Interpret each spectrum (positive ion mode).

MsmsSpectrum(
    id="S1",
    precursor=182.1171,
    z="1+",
    peaks={150.0904: (999, "C9H12NO+"), 182.1185: (275, "C10H16NO2+ precursor")}
)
C10H16NO2+; most likely C10H15NO2 as [M+H]+. No structure assigned. tR 6.1 min.

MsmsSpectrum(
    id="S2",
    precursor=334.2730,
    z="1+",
    peaks={91.0535: (49, "C7H7+"), 242.2101: (114, "C14H28NO2+"), 243.2135: 14, 334.2721: (999, "C21H36NO2+ precursor")}
)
C21H36NO2+; most likely C21H36NO2 as [M]+. No structure assigned. tR 6.3 min.
Candidates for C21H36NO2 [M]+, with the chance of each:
- C[N+](C)(CCCCCCCCCCCC(=O)O)Cc1ccccc1 (in silico) 0.15
- benzyl-(2-decoxy-2-oxoethyl)-dimethylazanium, CCCCCCCCCCOC(=O)C[N+](C)(C)Cc1ccccc1 0.05
- something else 0.80

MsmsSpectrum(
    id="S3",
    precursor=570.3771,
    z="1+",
    peaks={95.0847: (12, "C7H11+"), 107.0848: (13, "C8H11+"), 110.0957: (16, "C7H12N+"), 111.0797: (29, "C7H11O+"), 119.0847: (19, "C9H11+"), 121.1006: (13, "C9H13+"), 128.0699: (14, "C6H10NO2+"), 128.1062: (31, "C7H14NO+"), 133.1004: (12, "C10H13+"), 159.1159: (36, "C12H15+"), 173.1315: (24, "C13H17+"), 219.1369: (15, "C14H19O2+"), 452.3134: (41, "C29H42NO3+"), 453.3167: 18, 470.3238: (275, "C29H44NO4+"), 471.3270: 117, 472.3295: 15, 508.3745: (20, "C33H50NO3+"), 534.3549: (18, "C34H48NO4+"), 552.3650: (116, "C34H50NO5+"), 553.3686: 62, 570.3757: (999, "C34H52NO6+ precursor")}
)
Ion formula C34H52NO6+; adduct and structure open. tR 6.4 min.

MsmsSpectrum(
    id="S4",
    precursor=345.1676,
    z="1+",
    peaks={173.0952: (15, "C12H13O+"), 177.0881: 23, 191.0681: (24, "C11H11O3+"), 225.1269: (13, "C16H17O+"), 239.1405: 14, 253.1572: (17, "C18H21O+"), 257.1515: (14, "C17H21O2+"), 267.1370: (13, "C18H19O2+"), 271.1680: (15, "C18H23O2+"), 281.1522: (24, "C19H21O2+"), 283.1680: (13, "C19H23O2+"), 285.1470: (29, "C18H21O3+"), 285.1831: 16, 287.1241: 49, 299.1630: (48, "C19H23O3+"), 299.1990: 21, 309.1467: (18, "C20H21O3+"), 317.1728: (21, "C19H25O4+"), 327.1568: (78, "C20H23O4+"), 327.1938: 39, 327.2298: 14, 345.1655: (999, "C20H25O5+ precursor")}
)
Ion formula C20H25O5+; adduct and structure open. tR 6.8 min.

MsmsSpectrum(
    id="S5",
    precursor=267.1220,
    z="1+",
    peaks={71.0485: (58, "C4H7O+"), 83.0484: (140, "C5H7O+"), 101.0589: (108, "C5H9O2+"), 107.0483: (859, "C7H7O+"), 121.0639: 30, 149.0588: (49, "C9H9O2+"), 159.0794: (93, "C11H11O+"), 161.0798: (83, "C7H13O4+"), 267.1206: (999, "C14H19O5+ precursor")}
)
Ion formula C14H19O5+; adduct and structure open. tR 8.2 min.

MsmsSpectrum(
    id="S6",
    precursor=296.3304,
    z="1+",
    peaks={69.0693: (8, "C5H9+"), 83.0848: (7, "C6H11+"), 156.1738: (62, "C10H22N+"), 158.1894: (13, "C10H24N+"), 184.2050: (103, "C12H26N+"), 186.2205: (19, "C12H28N+"), 296.3295: (999, "C20H42N+ precursor")}
)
C20H42N+; most likely C20H42N as [M]+. No structure assigned. tR 8.9 min.

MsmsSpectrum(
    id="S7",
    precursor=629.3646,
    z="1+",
    peaks={184.0725: 11, 233.1134: (11, "C12H18NaO3+"), 277.1023: (10, "C13H18NaO5+"), 317.1707: (65, "C17H26NaO4+"), 318.1736: 14, 335.1812: (253, "C17H28NaO5+"), 336.1840: 40, 572.2910: 10, 573.2864: 9, 585.3727: (43, "C33H54NaO7+"), 586.3774: 13, 611.3587: 10, 629.3630: (999, "C34H54NaO9+ precursor")}
)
C34H54NaO9+; most likely C34H54O9 as [M+Na]+. No structure assigned. tR 9.5 min.

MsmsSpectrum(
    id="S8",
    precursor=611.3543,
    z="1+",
    peaks={277.1035: (16, "C13H18NaO5+"), 317.1707: (102, "C17H26NaO4+"), 318.1743: 19, 335.1813: (75, "C17H28NaO5+"), 336.1846: 12, 411.1360: 12, 531.3834: 18, 532.3893: 6, 554.2823: 7, 555.2908: (10, "C30H44NaO8+"), 567.3637: 15, 568.3672: 5, 593.3411: (9, "C34H50NaO7+"), 611.3524: (999, "C34H52NaO8+ precursor")}
)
Ion formula C34H52NaO8+; adduct and structure open. tR 9.9 min.

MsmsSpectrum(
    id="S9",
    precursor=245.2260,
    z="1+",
    peaks={95.0851: (23, "C7H11+"), 107.0848: (23, "C8H11+"), 109.1006: (22, "C8H13+"), 119.0850: (32, "C9H11+"), 121.1005: (33, "C9H13+"), 133.1004: (81, "C10H13+"), 135.1160: (30, "C10H15+"), 147.1161: (75, "C11H15+"), 149.1317: (36, "C11H17+"), 157.1006: 19, 161.1317: (104, "C12H17+"), 163.1472: (40, "C12H19+"), 175.1472: (72, "C13H19+"), 185.1322: 21, 189.1629: (48, "C14H21+"), 199.1119: 24, 199.1475: 20, 217.1942: (20, "C16H25+"), 225.0324: 38, 227.1426: 22, 230.1070: 26, 245.2252: (999, "C18H29+ precursor")}
)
Ion formula C18H29+; adduct and structure open. May be an in-source fragment. tR 10.2 min.

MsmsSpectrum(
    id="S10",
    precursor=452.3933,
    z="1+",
    peaks={55.9649: 53, 71.0851: (140, "C5H11+"), 83.0791: 51, 85.1004: (128, "C6H13+"), 89.0590: 737, 107.1418: 56, 107.9724: 62, 111.1153: (75, "C8H15+"), 128.0708: 56, 133.0851: 999, 151.0954: (119, "C6H15O4+"), 171.9174: 52, 177.1112: 208, 187.1560: 51, 239.1480: (512, "C10H23O6+"), 274.9386: 55, 277.7543: 51, 280.7144: 63, 340.1956: 85, 346.2242: 52, 396.2602: 269, 434.3078: 107}
)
C24H54NO6+; most likely C24H50O6 as [M+NH4]+. No structure assigned. Class: Organooxygen compounds. tR 10.7 min.
Candidates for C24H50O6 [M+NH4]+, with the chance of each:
- CCCCCCCCCCCCCCOCCOCCOCCOCCOCCO 0.30
- CCCCCCCCCCCCC(C)OCCOCCOCCOCCOCCO (in silico) 0.06
- CCCCCCCCCCCC(CC)OCCOCCOCCOCCOCCO (in silico) 0.03
- something else 0.61

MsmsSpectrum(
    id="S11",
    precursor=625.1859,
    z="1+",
    peaks={171.0131: (105, "C4H3N4O4+"), 453.1122: 148, 482.1498: 743, 483.1557: 246, 510.1432: 176, 522.1022: (162, "C28H15ClF2N7+"), 536.1154: 307, 537.1274: (838, "C25H21ClFN7O4+•"), 538.1288: 167, 550.1385: 231, 554.1724: (105, "C28H27ClF2N5O3+"), 560.1238: (161, "C27H19ClF2N8O2+•"), 565.1630: (196, "C27H24ClF2N8O2+"), 568.1421: 179, 569.1943: (999, "C27H28ClF2N8O2+"), 570.1967: 137, 575.1465: (404, "C28H22ClF2N8O2+"), 582.1647: (195, "C27H25ClF2N8O3+•"), 593.1581: (162, "C28H24ClF2N8O3+"), 596.1842: 248, 597.1889: (632, "C28H28ClF2N8O3+"), 625.1833: (664, "C29H28ClF2N8O4+ precursor")}
)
Level 4: C29H27ClF2N8O4 | [M+H]+. tR 11.1 min.

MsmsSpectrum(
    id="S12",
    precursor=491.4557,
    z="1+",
    peaks={210.1843: (999, "C13H24NO+"), 211.1875: 164, 227.2107: (298, "C13H27N2O+"), 228.2141: 50}
)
Ion formula C31H59N2O2+; adduct and structure open. tR 11.2 min.

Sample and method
Source given for the study: environmental samples
Mass spectrometer: LTQ Orbitrap Elite
This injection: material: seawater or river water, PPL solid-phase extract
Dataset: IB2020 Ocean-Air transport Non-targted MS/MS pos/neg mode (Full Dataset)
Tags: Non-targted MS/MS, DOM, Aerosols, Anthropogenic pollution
